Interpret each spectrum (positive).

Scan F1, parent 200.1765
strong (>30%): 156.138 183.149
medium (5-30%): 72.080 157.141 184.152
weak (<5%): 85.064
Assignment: Ion formula C10H22N3O+; adduct and structure open. Elutes at 0.8 min.
Possible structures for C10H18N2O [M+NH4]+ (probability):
  N-(1-cyano-2-methylpropyl)-2,2-dimethylpropanamide, CC(C)C(C#N)NC(=O)C(C)(C)C: 16%
  N-(2-cyanobutan-2-yl)-2,2-dimethylpropanamide, CCC(C)(C#N)NC(=O)C(C)(C)C: 10%
  N-(1-cyanobutyl)-2,2-dimethylpropanamide, CCCC(C#N)NC(=O)C(C)(C)C: 6%
  N-(1-cyano-2-methylpropyl)-3-methylbutanamide, CC(C)CC(=O)NC(C#N)C(C)C: 5%
  other: 63%
Assigned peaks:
  m/z 183.149 C10H19N2O+ (NH3 lost)
  m/z 156.138 C9H18NO+ (CH4N2 lost)
  m/z 72.080 C4H10N+

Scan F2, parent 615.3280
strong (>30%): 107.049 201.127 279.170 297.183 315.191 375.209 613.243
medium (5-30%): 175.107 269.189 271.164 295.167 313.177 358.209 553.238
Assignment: Ion formula C33H47N2O9+; adduct and structure open. This ion alone may not settle the call. Elutes at 2.7 min.
Assigned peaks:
  m/z 358.209 C14H32NO9+
  m/z 279.170 C15H23N2O3+
  m/z 271.164 C13H23N2O4+
  m/z 269.189 C19H25O+
  m/z 201.127 C14H17O+
  m/z 175.107 C7H15N2O3+
  m/z 107.049 C7H7O+

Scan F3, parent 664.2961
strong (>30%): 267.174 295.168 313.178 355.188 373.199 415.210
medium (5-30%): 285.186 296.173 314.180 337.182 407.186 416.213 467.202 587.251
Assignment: Likely formula C33H42O13 ([M+NH4]+, ion C33H46NO13+). Elutes at 2.6 min.
Assigned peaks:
  m/z 587.251 C31H39O11+ (C2H7NO2 lost)
  m/z 467.202 C27H31O7+
  m/z 416.213 C16H34NO11+
  m/z 415.210 C24H31O6+
  m/z 373.199 C22H29O5+
  m/z 355.188 C22H27O4+
  m/z 313.178 C20H25O3+
  m/z 295.168 C20H23O2+
  m/z 285.186 C19H25O2+
  m/z 267.174 C19H23O+

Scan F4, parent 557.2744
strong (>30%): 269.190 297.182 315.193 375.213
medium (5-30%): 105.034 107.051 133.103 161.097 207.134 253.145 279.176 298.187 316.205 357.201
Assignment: Ion formula C31H41O9+; adduct and structure open. This ion alone may not settle the call. Elutes at 2.4 min.
Assigned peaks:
  m/z 315.193 C20H27O3+
  m/z 297.182 C20H25O2+
  m/z 279.176 C20H23O+
  m/z 269.190 C19H25O+
  m/z 253.145 C14H21O4+
  m/z 161.097 C11H13O+
  m/z 133.103 C10H13+
  m/z 105.034 C7H5O+

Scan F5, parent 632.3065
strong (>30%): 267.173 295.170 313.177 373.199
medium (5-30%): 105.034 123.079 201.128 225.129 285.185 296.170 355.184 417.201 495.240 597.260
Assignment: Ion formula C33H46NO11+; adduct and structure open. Elutes at 2.9 min.
Assigned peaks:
  m/z 495.240 C29H35O7+
  m/z 373.199 C22H29O5+
  m/z 313.177 C20H25O3+
  m/z 296.170 C12H26NO7+
  m/z 295.170 C20H23O2+
  m/z 285.185 C19H25O2+
  m/z 267.173 C19H23O+
  m/z 225.129 C16H17O+
  m/z 201.128 C14H17O+
  m/z 123.079 C8H11O+
  m/z 105.034 C7H5O+

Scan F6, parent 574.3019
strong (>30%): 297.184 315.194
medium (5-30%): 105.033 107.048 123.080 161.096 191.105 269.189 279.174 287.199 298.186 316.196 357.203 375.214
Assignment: Likely formula C31H40O9 ([M+NH4]+, ion C31H44NO9+). Elutes at 2.9 min.
Possible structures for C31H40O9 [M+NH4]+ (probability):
  CC(=O)OC1CC(O)C(C)=CC2C(OC(=O)c3ccccc3)C(C)CC2(OC(C)=O)C(=O)C(C)=CC(O)C1(C)C: 24%
  other: 76%
Assigned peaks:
  m/z 375.214 C22H31O5+
  m/z 357.203 C22H29O4+
  m/z 315.194 C20H27O3+
  m/z 297.184 C20H25O2+
  m/z 287.199 C19H27O2+
  m/z 279.174 C20H23O+
  m/z 269.189 C19H25O+
  m/z 191.105 C12H15O2+
  m/z 161.096 C11H13O+
  m/z 123.080 C8H11O+
  m/z 107.048 C7H7O+
  m/z 105.033 C7H5O+

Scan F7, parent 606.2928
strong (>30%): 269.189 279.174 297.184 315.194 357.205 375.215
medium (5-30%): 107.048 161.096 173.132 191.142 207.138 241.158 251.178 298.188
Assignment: Not annotated. Elutes at 2.7 min.

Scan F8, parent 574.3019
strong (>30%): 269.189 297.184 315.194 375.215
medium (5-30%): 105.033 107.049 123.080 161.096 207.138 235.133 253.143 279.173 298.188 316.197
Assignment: Likely formula C31H40O9 ([M+NH4]+, ion C31H44NO9+). Elutes at 2.4 min.
Assigned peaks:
  m/z 375.215 C22H31O5+
  m/z 315.194 C20H27O3+
  m/z 297.184 C20H25O2+
  m/z 279.173 C20H23O+
  m/z 269.189 C19H25O+
  m/z 253.143 C14H21O4+
  m/z 235.133 C14H19O3+
  m/z 207.138 C13H19O2+
  m/z 161.096 C11H13O+
  m/z 123.080 C8H11O+
  m/z 107.049 C7H7O+
  m/z 105.033 C7H5O+

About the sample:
Organism or sample type: Euphorbia weberbaueri
Acquired on: Maxis II q-TOF
Preparation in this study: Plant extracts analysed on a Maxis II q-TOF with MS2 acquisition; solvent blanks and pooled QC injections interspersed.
Dataset: Various plant parts
MassIVE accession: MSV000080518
